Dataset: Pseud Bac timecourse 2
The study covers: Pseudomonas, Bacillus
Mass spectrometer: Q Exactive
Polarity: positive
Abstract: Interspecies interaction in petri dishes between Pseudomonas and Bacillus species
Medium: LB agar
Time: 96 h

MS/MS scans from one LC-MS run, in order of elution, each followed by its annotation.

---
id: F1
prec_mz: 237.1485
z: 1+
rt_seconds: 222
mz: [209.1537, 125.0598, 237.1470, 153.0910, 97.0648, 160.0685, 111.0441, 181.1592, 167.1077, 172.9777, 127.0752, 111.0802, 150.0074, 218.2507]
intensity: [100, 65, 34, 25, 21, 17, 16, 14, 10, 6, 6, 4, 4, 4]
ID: The ion is C14H21O3+.
Peak formulas, by exact mass: 237.1470 = precursor; 209.1537 = C13H21O2+; 181.1592 = C12H21O+; 167.1077 = C10H15O2+; 153.0910 = C9H13O2+; 127.0752 = C7H11O2+; 125.0598 = C7H9O2+; 111.0802 = C7H11O+; 111.0441 = C6H7O2+; 97.0648 = C6H9O+

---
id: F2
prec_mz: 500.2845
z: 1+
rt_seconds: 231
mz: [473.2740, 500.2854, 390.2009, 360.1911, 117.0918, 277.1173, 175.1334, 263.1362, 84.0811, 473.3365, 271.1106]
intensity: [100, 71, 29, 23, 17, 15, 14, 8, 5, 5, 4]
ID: Formula only (level 4): C24H36F3N5O3, [M+H]+.
Peak formulas, by exact mass: 500.2854 = precursor; 473.2740 = C23H36F3N4O3+; 390.2009 = C18H27F3N3O3+; 277.1173 = C12H15N5O3+•; 175.1334 = C9H19O3+; 117.0918 = C6H13O2+; 84.0811 = C5H10N+

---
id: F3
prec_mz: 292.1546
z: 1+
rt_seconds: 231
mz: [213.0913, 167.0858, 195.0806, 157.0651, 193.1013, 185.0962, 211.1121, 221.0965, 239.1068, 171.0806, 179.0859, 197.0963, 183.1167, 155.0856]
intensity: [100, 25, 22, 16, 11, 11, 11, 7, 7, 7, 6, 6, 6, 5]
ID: The ion is C16H22NO4+.
Peak formulas, by exact mass: 239.1068 = C16H15O2+; 221.0965 = C16H13O+; 213.0913 = C14H13O2+; 211.1121 = C15H15O+; 197.0963 = C14H13O+; 195.0806 = C14H11O+; 193.1013 = C15H13+; 185.0962 = C13H13O+; 183.1167 = C14H15+; 179.0859 = C14H11+; 171.0806 = C12H11O+; 167.0858 = C13H11+; 157.0651 = C11H9O+; 155.0856 = C12H11+

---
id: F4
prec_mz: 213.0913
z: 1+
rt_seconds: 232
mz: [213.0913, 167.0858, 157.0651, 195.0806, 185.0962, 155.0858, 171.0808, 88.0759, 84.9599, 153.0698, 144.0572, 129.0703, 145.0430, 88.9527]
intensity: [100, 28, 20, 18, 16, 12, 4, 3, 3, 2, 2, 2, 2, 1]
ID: The ion is C14H13O2+.
Peak formulas, by exact mass: 213.0913 = precursor; 195.0806 = C14H11O+; 185.0962 = C13H13O+; 171.0808 = C12H11O+; 167.0858 = C13H11+; 157.0651 = C11H9O+; 155.0858 = C12H11+; 153.0698 = C12H9+; 129.0703 = C10H9+

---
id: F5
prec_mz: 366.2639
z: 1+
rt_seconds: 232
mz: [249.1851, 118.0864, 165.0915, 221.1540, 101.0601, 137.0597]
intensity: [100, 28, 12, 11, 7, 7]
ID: The ion is C21H36NO4+.
Peak formulas, by exact mass: 249.1851 = C16H25O2+; 221.1540 = C14H21O2+; 165.0915 = C10H13O2+; 137.0597 = C8H9O2+; 118.0864 = C5H12NO2+; 101.0601 = C5H9O2+

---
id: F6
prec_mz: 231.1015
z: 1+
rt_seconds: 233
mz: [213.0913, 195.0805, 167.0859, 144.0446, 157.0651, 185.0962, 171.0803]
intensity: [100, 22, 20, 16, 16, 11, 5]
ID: The ion is C14H15O3+.
Peak formulas, by exact mass: 213.0913 = C14H13O2+; 195.0805 = C14H11O+; 185.0962 = C13H13O+; 171.0803 = C12H11O+; 167.0859 = C13H11+; 157.0651 = C11H9O+

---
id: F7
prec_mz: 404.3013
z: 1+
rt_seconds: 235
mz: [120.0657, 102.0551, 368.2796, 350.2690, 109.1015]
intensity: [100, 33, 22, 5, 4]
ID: C21H42NO6+; most likely C21H41NO6 as [M+H]+. No structure assigned.
Peak formulas, by exact mass: 368.2796 = C21H38NO4+; 350.2690 = C21H36NO3+; 120.0657 = C4H10NO3+; 109.1015 = C8H13+; 102.0551 = C4H8NO2+

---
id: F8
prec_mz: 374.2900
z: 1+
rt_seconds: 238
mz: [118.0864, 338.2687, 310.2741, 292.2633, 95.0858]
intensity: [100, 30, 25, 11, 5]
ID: C20H40NO5+; most likely C20H39NO5 as [M+H]+. No structure assigned. Likely class: Carboxylic acids and derivatives.
Peak formulas, by exact mass: 338.2687 = C20H36NO3+; 310.2741 = C19H36NO2+; 292.2633 = C19H34NO+; 118.0864 = C5H12NO2+; 95.0858 = C7H11+

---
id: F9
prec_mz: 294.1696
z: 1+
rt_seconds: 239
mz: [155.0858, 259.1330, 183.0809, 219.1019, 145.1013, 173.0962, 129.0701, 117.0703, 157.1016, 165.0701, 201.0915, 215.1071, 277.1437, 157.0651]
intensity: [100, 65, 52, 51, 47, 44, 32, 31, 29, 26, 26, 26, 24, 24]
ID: The ion is C16H24NO4+.
Peak formulas, by exact mass: 277.1437 = C16H21O4+; 259.1330 = C16H19O3+; 219.1019 = C13H15O3+; 215.1071 = C14H15O2+; 201.0915 = C13H13O2+; 183.0809 = C13H11O+; 173.0962 = C12H13O+; 165.0701 = C13H9+; 157.1016 = C12H13+; 157.0651 = C11H9O+; 155.0858 = C12H11+; 145.1013 = C11H13+; 129.0701 = C10H9+; 117.0703 = C9H9+

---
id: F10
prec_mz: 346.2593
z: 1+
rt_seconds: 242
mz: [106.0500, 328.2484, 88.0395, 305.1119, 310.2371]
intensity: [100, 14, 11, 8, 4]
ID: C18H36NO5+; most likely C18H35NO5 as [M+H]+. No structure assigned. Likely class: Carboxylic acids and derivatives.
Peak formulas, by exact mass: 328.2484 = C18H34NO4+; 310.2371 = C18H32NO3+; 106.0500 = C3H8NO3+; 88.0395 = C3H6NO2+

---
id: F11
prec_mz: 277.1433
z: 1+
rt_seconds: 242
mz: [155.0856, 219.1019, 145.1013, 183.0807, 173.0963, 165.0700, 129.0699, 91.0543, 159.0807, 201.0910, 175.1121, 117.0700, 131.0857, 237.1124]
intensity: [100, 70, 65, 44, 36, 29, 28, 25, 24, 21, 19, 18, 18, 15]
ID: The ion is C16H21O4+. May be an in-source fragment of F9.
Peak formulas, by exact mass: 237.1124 = C13H17O4+; 219.1019 = C13H15O3+; 201.0910 = C13H13O2+; 183.0807 = C13H11O+; 175.1121 = C12H15O+; 173.0963 = C12H13O+; 165.0700 = C13H9+; 159.0807 = C11H11O+; 155.0856 = C12H11+; 145.1013 = C11H13+; 131.0857 = C10H11+; 129.0699 = C10H9+; 117.0700 = C9H9+; 91.0543 = C7H7+

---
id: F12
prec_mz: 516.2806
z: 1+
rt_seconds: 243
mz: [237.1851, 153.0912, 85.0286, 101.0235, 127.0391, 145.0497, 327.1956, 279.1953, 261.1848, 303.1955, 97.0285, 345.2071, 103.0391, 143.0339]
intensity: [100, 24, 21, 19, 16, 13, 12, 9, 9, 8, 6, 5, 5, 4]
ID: C25H42NO10+; most likely C25H38O10 as [M+NH4]+. No structure assigned.
Peak formulas, by exact mass: 303.1955 = C19H27O3+; 279.1953 = C17H27O3+; 261.1848 = C17H25O2+; 237.1851 = C15H25O2+; 153.0912 = C9H13O2+; 145.0497 = C6H9O4+; 143.0339 = C6H7O4+; 127.0391 = C6H7O3+; 103.0391 = C4H7O3+; 101.0235 = C4H5O3+; 97.0285 = C5H5O2+; 85.0286 = C4H5O2+

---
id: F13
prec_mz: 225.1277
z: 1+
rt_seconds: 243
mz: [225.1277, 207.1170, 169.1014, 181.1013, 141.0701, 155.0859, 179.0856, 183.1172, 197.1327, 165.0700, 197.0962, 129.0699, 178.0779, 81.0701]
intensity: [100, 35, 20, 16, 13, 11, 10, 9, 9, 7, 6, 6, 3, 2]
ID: The ion is C16H17O+.
Peak formulas, by exact mass: 225.1277 = precursor; 207.1170 = C16H15+; 197.1327 = C15H17+; 197.0962 = C14H13O+; 183.1172 = C14H15+; 181.1013 = C14H13+; 179.0856 = C14H11+; 169.1014 = C13H13+; 165.0700 = C13H9+; 155.0859 = C12H11+; 141.0701 = C11H9+; 129.0699 = C10H9+; 81.0701 = C6H9+

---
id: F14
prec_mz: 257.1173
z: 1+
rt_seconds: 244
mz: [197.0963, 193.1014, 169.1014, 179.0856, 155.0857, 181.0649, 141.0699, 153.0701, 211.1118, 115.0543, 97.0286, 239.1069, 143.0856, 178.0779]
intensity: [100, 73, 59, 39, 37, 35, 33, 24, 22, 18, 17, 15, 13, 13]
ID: The ion is C16H17O3+.
Peak formulas, by exact mass: 239.1069 = C16H15O2+; 211.1118 = C15H15O+; 197.0963 = C14H13O+; 193.1014 = C15H13+; 181.0649 = C13H9O+; 179.0856 = C14H11+; 178.0779 = C14H10+•; 169.1014 = C13H13+; 155.0857 = C12H11+; 153.0701 = C12H9+; 143.0856 = C11H11+; 141.0699 = C11H9+; 115.0543 = C9H7+; 97.0286 = C5H5O2+

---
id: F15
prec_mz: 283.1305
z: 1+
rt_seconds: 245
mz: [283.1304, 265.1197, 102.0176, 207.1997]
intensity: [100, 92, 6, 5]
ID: The ion is C16H20NaO3+. This ion alone may not settle the call.
Peak formulas, by exact mass: 283.1304 = precursor; 265.1197 = C16H18NaO2+

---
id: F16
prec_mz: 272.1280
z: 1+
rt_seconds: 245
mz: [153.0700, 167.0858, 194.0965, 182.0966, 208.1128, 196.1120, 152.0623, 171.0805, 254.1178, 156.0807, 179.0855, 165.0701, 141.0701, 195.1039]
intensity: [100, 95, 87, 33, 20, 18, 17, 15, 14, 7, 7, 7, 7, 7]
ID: C16H18NO3+; most likely C16H17NO3 as [M+H]+. No structure assigned.
Peak formulas, by exact mass: 254.1178 = C16H16NO2+; 208.1128 = C15H14N+; 196.1120 = C14H14N+; 194.0965 = C14H12N+; 182.0966 = C13H12N+; 179.0855 = C14H11+; 171.0805 = C12H11O+; 167.0858 = C13H11+; 165.0701 = C13H9+; 156.0807 = C11H10N+; 153.0700 = C12H9+; 152.0623 = C12H8+•; 141.0701 = C11H9+

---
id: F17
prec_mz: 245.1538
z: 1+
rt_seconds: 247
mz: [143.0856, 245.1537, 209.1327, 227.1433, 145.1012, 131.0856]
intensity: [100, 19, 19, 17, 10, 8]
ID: The ion is C16H21O2+.
Peak formulas, by exact mass: 245.1537 = precursor; 227.1433 = C16H19O+; 209.1327 = C16H17+; 145.1012 = C11H13+; 143.0856 = C11H11+; 131.0856 = C10H11+

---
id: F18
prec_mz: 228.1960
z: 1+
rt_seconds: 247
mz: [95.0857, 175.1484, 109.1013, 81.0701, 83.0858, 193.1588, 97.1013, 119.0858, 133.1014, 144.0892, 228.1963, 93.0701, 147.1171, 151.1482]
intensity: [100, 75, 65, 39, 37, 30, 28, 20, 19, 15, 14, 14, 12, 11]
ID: The ion is C13H26NO2+. Likely class: Fatty Acyls.
Peak formulas, by exact mass: 228.1963 = precursor; 193.1588 = C13H21O+; 175.1484 = C13H19+; 151.1482 = C11H19+; 147.1171 = C11H15+; 133.1014 = C10H13+; 119.0858 = C9H11+; 109.1013 = C8H13+; 97.1013 = C7H13+; 95.0857 = C7H11+; 93.0701 = C7H9+; 83.0858 = C6H11+; 81.0701 = C6H9+

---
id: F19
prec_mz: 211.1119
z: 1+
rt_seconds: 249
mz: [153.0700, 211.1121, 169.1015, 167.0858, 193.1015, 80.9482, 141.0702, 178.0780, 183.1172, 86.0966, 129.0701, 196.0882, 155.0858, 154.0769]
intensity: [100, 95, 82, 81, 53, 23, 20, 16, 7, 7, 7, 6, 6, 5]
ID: The ion is C15H15O+.
Peak formulas, by exact mass: 211.1121 = precursor; 193.1015 = C15H13+; 183.1172 = C14H15+; 178.0780 = C14H10+•; 169.1015 = C13H13+; 167.0858 = C13H11+; 155.0858 = C12H11+; 153.0700 = C12H9+; 141.0702 = C11H9+; 129.0701 = C10H9+

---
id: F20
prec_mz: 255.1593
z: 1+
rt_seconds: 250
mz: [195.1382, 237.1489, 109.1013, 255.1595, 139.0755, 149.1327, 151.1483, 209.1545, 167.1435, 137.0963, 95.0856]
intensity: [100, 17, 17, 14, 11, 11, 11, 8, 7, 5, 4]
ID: The ion is C14H23O4+.
Peak formulas, by exact mass: 255.1595 = precursor; 237.1489 = C14H21O3+; 209.1545 = C13H21O2+; 195.1382 = C12H19O2+; 167.1435 = C11H19O+; 151.1483 = C11H19+; 149.1327 = C11H17+; 139.0755 = C8H11O2+; 137.0963 = C9H13O+; 109.1013 = C8H13+; 95.0856 = C7H11+
